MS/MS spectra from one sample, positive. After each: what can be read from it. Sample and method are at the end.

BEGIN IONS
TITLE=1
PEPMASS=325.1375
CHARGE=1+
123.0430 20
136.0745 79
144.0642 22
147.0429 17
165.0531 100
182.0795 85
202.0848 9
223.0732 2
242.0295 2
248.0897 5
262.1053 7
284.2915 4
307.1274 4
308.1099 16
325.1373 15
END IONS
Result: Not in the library, but it fragments like Glutamyltyrosine (NC(CCC(=O)NC(Cc1ccc(O)cc1)C(=O)O)C(=O)O) offset by +14.0157 = +CH2. Formula C15H20N2O6, [M+H]+. Most simply one more CH2 (methylated form or homolog), position undetermined. The formula is firmer than the structure. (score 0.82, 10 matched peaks). Eluted at 1.9 min.
Peak assignments: 123.0430 = C7H7O2+; 136.0745 = C8H10NO+; 144.0642 = C6H10NO3+; 147.0429 = C9H7O2+; 165.0531 = C9H9O3+; 182.0795 = C9H12NO3+; 202.0848 = C12H12NO2+; 248.0897 = C13H14NO4+ (loss of C2H7NO2); 262.1053 = C14H16NO4+ (loss of CH5NO2); 308.1099 = C15H18NO6+ (loss of NH3); 325.1373 = precursor

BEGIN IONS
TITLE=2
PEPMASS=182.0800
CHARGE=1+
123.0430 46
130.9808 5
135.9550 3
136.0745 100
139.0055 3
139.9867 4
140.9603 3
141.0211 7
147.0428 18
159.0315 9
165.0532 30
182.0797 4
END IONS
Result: Tyrosine, NC(Cc1ccc(O)cc1)C(=O)O; C9H11NO3, [M+H]+. No standard was run. Eluted at 1.0 min.
Chance of each structure for C9H11NO3 [M+H]+: 0.91 Tyrosine, NC(Cc1ccc(O)cc1)C(=O)O; 0.09 other
Peak assignments: 123.0430 = C7H7O2+ (loss of C2H5NO); 136.0745 = C8H10NO+ tyrosine immonium; 147.0428 = C9H7O2+ (loss of H2O + NH3); 165.0532 = C9H9O3+ (loss of NH3); 182.0797 = precursor

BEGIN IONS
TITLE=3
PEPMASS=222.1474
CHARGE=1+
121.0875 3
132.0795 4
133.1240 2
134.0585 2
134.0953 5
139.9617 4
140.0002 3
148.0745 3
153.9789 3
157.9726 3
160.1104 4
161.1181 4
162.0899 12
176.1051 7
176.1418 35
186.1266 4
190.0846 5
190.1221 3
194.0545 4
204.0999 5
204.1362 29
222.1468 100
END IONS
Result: The ion is C13H20NO2+. Eluted at 2.1 min.
Peak assignments: 132.0795 = C9H10N+ (loss of C4H10O2); 134.0585 = C8H8NO+ (loss of C5H12O); 134.0953 = C9H12N+ (loss of C4H8O2); 148.0745 = C9H10NO+ (loss of C4H10O); 160.1104 = C11H14N+ (loss of C2H6O2); 161.1181 = C11H15N+•; 162.0899 = C10H12NO+ (loss of C3H8O); 176.1051 = C11H14NO+ (loss of C2H6O); 176.1418 = C12H18N+ (loss of CH2O2); 186.1266 = C13H16N+ (loss of 2 H2O); 204.1362 = C13H18NO+ (loss of H2O); 222.1468 = precursor

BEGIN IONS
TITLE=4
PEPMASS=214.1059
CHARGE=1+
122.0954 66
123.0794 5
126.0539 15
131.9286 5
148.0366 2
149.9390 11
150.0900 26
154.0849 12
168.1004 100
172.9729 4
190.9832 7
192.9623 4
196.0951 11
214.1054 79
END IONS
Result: Neutral formula C10H15NO4 ([M+H]+); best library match kainic acid, SMILES C=C(C)C1CNC(C(=O)O)C1CC(=O)O. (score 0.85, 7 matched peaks). Eluted at 1.6 min.
Peak assignments: 122.0954 = C8H12N+ (loss of C2H4O4); 123.0794 = C8H11O+ (loss of C2H5NO3); 126.0539 = C6H8NO2+ (loss of C4H8O2); 150.0900 = C9H12NO+ (loss of CH2O2 + H2O); 154.0849 = C8H12NO2+ (*C1C(C(=C)C)CNC1C(=O)O); 168.1004 = C9H14NO2+ (loss of CH2O2); 196.0951 = C10H14NO3+ (loss of H2O); 214.1054 = precursor

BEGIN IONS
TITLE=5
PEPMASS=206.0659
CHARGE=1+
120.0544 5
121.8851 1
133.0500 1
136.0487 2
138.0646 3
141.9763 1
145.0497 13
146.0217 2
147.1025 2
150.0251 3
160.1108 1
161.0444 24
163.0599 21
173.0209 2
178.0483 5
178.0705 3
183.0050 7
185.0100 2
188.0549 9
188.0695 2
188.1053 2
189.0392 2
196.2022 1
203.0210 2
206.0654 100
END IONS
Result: Ion C8H8N5O2+, likely [M+H]+ of C8H7N5O2; structure open. Eluted at 1.8 min.
Chance of each structure for C8H7N5O2 [M+H]+: 0.28 6-acetyl-2-amino-3H-pteridin-4-one, CC(=O)c1cnc2nc(N)[nH]c(=O)c2n1; 0.11 7-acetyl-2-amino-3H-pteridin-4-one, CC(=O)c1cnc2c(=O)[nH]c(N)nc2n1; 0.11 fpreQ1, NC1=NC(=O)C2=C(CNC=O)C=NC2=N1; 0.50 other
Peak assignments: 120.0544 = C6H6N3+ (loss of C2H2N2O2); 136.0487 = C6H6N3O+ (loss of C2H2N2O); 138.0646 = C6H8N3O+ (loss of C2N2O); 145.0497 = C7H5N4+ (loss of CH3NO2); 161.0444 = C7H5N4O+ (loss of CH3NO); 163.0599 = C7H7N4O+ (loss of HNCO); 178.0705 = C7H8N5O+ (loss of CO); 188.0549 = C8H6N5O+ (loss of H2O); 189.0392 = C8H5N4O2+ (loss of NH3); 206.0654 = precursor

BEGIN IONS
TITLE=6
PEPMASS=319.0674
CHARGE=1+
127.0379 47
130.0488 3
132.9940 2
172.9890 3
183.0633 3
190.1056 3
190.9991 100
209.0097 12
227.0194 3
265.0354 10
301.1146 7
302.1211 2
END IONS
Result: Ion C9H19O10S+, likely [M+H]+ of C9H18O10S; structure open. Eluted at 0.7 min.
Chance of each structure for C9H18O10S [M+H]+: 0.34 O=S(=O)(O)CC1OC(OCC(O)CO)C(O)C(O)C1O; 0.11 O=S(=O)(O)CC1OC(OC(CO)CO)C(O)C(O)C1O; 0.55 other
Peak assignments: 127.0379 = C6H7O3+; 190.9991 = C6H7O5S+; 209.0097 = C6H9O6S+; 265.0354 = C9H13O7S+ (loss of 3 H2O)

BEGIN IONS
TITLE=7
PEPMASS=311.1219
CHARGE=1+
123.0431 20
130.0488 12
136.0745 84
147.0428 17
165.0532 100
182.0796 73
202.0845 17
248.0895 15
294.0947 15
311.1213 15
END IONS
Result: [M+H]+ of Glutamyltyrosine (C14H18N2O6); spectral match. NC(CCC(=O)NC(Cc1ccc(O)cc1)C(=O)O)C(=O)O. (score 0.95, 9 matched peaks). Eluted at 1.6 min.
Peak assignments: 123.0431 = C7H7O2+; 130.0488 = C5H8NO3+ (*C(=O)CCC(N)C(=O)O); 136.0745 = C8H10NO+ tyrosine immonium; 147.0428 = C9H7O2+; 165.0532 = C9H9O3+ (*C(Cc1ccc(O)cc1)C(=O)O); 182.0796 = C9H12NO3+ (*NC(Cc1ccc(O)cc1)C(=O)O); 202.0845 = C12H12NO2+; 248.0895 = C13H14NO4+ (loss of CH5NO2); 294.0947 = C14H16NO6+ (loss of NH3); 311.1213 = precursor

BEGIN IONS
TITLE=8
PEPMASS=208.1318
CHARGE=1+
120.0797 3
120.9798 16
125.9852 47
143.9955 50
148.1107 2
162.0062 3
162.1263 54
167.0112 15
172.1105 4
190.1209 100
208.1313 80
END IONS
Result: The ion is C12H18NO2+. Likely class: Pyridines and derivatives. Eluted at 2.4 min.
Peak assignments: 162.1263 = C11H16N+ (loss of CH2O2); 172.1105 = C12H14N+ (loss of 2 H2O); 190.1209 = C12H16NO+ (loss of H2O); 208.1313 = precursor

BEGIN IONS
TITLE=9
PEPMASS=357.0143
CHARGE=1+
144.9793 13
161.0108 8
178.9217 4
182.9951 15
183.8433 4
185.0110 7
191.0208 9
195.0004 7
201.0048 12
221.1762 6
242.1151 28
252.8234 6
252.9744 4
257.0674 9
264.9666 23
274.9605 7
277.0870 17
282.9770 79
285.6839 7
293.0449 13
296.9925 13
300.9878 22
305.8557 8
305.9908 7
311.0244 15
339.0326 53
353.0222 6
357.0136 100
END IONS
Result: Not annotated. Eluted at 0.7 min.

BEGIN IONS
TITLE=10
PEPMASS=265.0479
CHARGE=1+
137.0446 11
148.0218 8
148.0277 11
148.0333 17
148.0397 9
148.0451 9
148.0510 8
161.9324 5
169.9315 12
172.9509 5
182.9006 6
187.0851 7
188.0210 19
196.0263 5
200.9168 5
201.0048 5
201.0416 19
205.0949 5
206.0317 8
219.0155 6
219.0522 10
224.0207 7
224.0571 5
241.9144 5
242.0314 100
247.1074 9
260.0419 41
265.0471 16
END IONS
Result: Not annotated. Eluted at 1.9 min.

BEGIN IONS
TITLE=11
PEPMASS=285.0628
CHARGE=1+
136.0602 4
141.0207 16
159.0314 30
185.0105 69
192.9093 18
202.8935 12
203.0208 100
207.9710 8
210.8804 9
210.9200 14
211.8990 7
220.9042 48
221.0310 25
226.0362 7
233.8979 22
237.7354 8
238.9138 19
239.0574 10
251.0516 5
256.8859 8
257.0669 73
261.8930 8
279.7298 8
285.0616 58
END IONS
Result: No confident match or formula. Eluted at 0.9 min.

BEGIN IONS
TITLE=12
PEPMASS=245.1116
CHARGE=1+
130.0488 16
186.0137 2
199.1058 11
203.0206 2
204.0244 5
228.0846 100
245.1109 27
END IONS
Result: Ion C10H17N2O5+, likely [M+H]+ of C10H16N2O5; structure open. Eluted at 1.0 min.
Chance of each structure for C10H16N2O5 [M+H]+: 0.17 NC(=O)CCC(C(=O)O)N1CCCC1C(=O)O (in silico); 0.83 other
Peak assignments: 130.0488 = C5H8NO3+; 199.1058 = C9H15N2O3+ (loss of CH2O2); 228.0846 = C10H14NO5+ (loss of NH3); 245.1109 = precursor

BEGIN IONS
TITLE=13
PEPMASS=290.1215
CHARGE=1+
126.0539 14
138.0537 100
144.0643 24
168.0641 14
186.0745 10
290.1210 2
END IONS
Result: The ion is C12H20NO7+. Eluted at 2.2 min.
Peak assignments: 126.0539 = C6H8NO2+; 138.0537 = C7H8NO2+; 144.0643 = C6H10NO3+; 168.0641 = C8H10NO3+; 186.0745 = C8H12NO4+; 290.1210 = precursor

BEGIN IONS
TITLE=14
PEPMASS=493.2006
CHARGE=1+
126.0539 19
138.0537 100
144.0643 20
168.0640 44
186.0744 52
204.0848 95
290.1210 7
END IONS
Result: Ion C20H33N2O12+, likely [M+H]+ of C20H32N2O12; structure open. Likely class: Organooxygen compounds. Eluted at 2.0 min.
Peak assignments: 126.0539 = C6H8NO2+; 138.0537 = C7H8NO2+; 144.0643 = C6H10NO3+; 168.0640 = C8H10NO3+; 186.0744 = C8H12NO4+; 204.0848 = C8H14NO5+; 290.1210 = C12H20NO7+

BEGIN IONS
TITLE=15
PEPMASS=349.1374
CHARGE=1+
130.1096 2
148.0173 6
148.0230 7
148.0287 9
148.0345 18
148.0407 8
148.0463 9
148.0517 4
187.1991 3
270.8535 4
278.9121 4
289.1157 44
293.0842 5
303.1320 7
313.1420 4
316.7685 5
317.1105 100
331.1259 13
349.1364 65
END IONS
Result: Ion C17H21N2O6+, likely [M+H]+ of C17H20N2O6; structure open. Eluted at 2.0 min.
Peak assignments: 289.1157 = C15H17N2O4+ (loss of C2H4O2); 303.1320 = C16H19N2O4+ (loss of CH2O2); 317.1105 = C16H17N2O5+ (loss of CH4O); 331.1259 = C17H19N2O5+ (loss of H2O); 349.1364 = precursor

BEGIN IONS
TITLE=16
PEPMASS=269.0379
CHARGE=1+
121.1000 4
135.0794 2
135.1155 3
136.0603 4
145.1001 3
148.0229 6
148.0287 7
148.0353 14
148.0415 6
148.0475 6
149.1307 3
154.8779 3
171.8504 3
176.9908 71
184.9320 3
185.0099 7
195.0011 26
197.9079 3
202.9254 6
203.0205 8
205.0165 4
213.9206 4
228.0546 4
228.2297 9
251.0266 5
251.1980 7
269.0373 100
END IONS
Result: Ion C6H15NaO8P+, likely [M+Na]+ of C6H15O8P; structure open. Eluted at 0.7 min.
Chance of each structure for C6H15O8P [M+Na]+: 0.34 glycero-3-phospho-(1'-glycerol), O=P(O)(OCC(O)CO)OCC(O)CO; 0.04 bis(1,3-dihydroxypropan-2-yl) hydrogen phosphate, O=P(O)(OC(CO)CO)OC(CO)CO; 0.62 other
Peak assignments: 176.9908 = C3H7NaO5P+ (loss of C3H8O3); 195.0011 = C3H9NaO6P+ (loss of C3H6O2); 251.0266 = C6H13NaO7P+ (loss of H2O); 269.0373 = precursor

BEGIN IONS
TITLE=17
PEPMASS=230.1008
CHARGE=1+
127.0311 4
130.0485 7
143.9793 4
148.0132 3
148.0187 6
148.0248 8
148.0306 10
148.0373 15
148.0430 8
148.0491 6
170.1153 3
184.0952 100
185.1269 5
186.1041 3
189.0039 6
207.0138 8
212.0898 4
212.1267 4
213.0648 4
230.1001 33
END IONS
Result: The ion is C10H16NO5+. Eluted at 1.5 min.
Chance of each structure for C10H15NO5 [M+H]+: 0.08 2-(2-methylbut-2-enoylamino)pentanedioic acid, CC=C(C)C(=O)NC(CCC(=O)O)C(=O)O; 0.07 CC(C)C(C(=O)O)N1C(=O)CCC1C(=O)O (in silico); 0.06 CC(C)C(C(=O)O)N1CC(C(=O)O)CC1=O; 0.79 other
Peak assignments: 130.0485 = C5H8NO3+; 184.0952 = C9H14NO3+ (loss of CH2O2); 212.0898 = C10H14NO4+ (loss of H2O); 230.1001 = precursor

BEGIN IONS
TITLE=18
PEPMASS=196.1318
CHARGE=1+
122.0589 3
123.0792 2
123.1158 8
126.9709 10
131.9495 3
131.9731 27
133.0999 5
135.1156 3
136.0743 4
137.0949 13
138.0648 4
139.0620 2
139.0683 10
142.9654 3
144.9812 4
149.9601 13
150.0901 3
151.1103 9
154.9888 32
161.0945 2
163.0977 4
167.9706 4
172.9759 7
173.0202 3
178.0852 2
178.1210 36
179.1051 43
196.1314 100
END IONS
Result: The ion is C11H18NO2+. Eluted at 2.3 min.
Peak assignments: 122.0589 = C7H8NO+ (loss of C4H10O); 123.0792 = C8H11O+ (loss of C3H7NO); 123.1158 = C9H15+ (loss of C2H3NO2); 133.0999 = C10H13+ (loss of CH5NO2); 135.1156 = C10H15+ (loss of CH3NO2); 136.0743 = C8H10NO+ (loss of C3H8O); 137.0949 = C9H13O+ (loss of C2H5NO); 150.0901 = C9H12NO+ (loss of C2H6O); 151.1103 = C10H15O+ (loss of CH3NO); 161.0945 = C11H13O+ (loss of H2O + NH3); 178.1210 = C11H16NO+ (loss of H2O); 179.1051 = C11H15O2+ (loss of NH3); 196.1314 = precursor

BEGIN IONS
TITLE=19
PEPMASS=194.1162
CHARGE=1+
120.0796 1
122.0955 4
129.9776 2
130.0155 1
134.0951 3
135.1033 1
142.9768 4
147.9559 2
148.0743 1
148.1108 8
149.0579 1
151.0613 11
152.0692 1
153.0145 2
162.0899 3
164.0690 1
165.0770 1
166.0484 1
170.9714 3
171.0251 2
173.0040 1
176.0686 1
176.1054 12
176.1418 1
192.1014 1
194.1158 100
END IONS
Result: Ion C11H16NO2+, likely [M+H]+ of C11H15NO2; structure open. Eluted at 1.8 min.
Peak assignments: 120.0796 = C8H10N+ (loss of C3H6O2); 122.0955 = C8H12N+ (loss of C3H4O2); 134.0951 = C9H12N+ (loss of C2H4O2); 148.0743 = C9H10NO+ (loss of C2H6O); 148.1108 = C10H14N+ (loss of CH2O2); 149.0579 = C9H9O2+ (loss of C2H7N); 151.0613 = C8H9NO2+•; 152.0692 = C8H10NO2+ (loss of C3H6); 162.0899 = C10H12NO+ (loss of CH4O); 164.0690 = C9H10NO2+ (loss of C2H6); 176.1054 = C11H14NO+ (loss of H2O); 194.1158 = precursor

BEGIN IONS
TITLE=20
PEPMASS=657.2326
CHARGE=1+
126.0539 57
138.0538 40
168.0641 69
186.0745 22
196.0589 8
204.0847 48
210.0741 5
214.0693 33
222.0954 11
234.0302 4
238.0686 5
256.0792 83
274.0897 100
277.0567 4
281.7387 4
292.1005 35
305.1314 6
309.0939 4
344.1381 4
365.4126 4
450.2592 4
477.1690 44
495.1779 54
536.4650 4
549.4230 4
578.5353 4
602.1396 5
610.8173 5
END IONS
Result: The ion is C25H41N2O18+. Likely class: Organooxygen compounds. Eluted at 0.9 min.
Peak assignments: 126.0539 = C6H8NO2+; 138.0538 = C7H8NO2+; 168.0641 = C8H10NO3+; 186.0745 = C8H12NO4+; 196.0589 = C9H10NO4+; 204.0847 = C8H14NO5+; 210.0741 = C10H12NO4+; 214.0693 = C9H12NO5+; 222.0954 = C8H16NO6+; 238.0686 = C11H12NO5+; 256.0792 = C11H14NO6+; 274.0897 = C11H16NO7+; 292.1005 = C11H18NO8+; 305.1314 = C12H21N2O7+; 495.1779 = C19H31N2O13+

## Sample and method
Listed for the study as a whole: Synechococcus, environmental samples
MS platform: Orbitrap Fusion
Study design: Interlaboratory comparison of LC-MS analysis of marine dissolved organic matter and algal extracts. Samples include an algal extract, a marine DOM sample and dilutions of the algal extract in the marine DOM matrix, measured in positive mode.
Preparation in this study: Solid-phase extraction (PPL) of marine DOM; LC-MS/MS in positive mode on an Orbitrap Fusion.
Method: positive mode MS2, Orbitrap Fusion
Material: algal extract
Data set: DOM Interlab-LCMS 2021 - lab20
Accession: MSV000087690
